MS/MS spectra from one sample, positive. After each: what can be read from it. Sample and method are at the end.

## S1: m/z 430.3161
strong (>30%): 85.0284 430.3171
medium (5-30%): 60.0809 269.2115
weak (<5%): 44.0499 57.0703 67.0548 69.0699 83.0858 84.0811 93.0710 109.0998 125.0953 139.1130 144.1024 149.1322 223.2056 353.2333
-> acylcarnitine; CAR 16:1;O2; C23H43NO6; [M+H]+. The places of the oxygens and of any double bond are not determined.

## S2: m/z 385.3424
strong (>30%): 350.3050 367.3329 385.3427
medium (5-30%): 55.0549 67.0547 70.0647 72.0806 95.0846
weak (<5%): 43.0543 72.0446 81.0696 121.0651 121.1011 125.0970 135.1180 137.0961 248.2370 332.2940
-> Ion C22H45N2O3+, likely [M+H]+ of C22H44N2O3; structure open. (p = 0.94).

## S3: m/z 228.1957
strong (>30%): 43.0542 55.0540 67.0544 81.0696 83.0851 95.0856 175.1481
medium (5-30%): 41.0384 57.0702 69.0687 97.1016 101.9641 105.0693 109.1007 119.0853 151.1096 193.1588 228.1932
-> Composition C13H26NO2+; not identified further. (p = 0.98).

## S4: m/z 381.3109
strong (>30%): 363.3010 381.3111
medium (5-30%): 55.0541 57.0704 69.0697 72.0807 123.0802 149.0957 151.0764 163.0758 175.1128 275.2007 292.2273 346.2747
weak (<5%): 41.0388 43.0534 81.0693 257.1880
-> Ion formula probably C22H41N2O3+. (p = 0.56).

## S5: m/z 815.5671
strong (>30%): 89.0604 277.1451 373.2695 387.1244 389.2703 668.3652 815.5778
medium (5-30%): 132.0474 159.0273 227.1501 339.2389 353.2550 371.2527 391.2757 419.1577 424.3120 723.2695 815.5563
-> No confident match or formula.
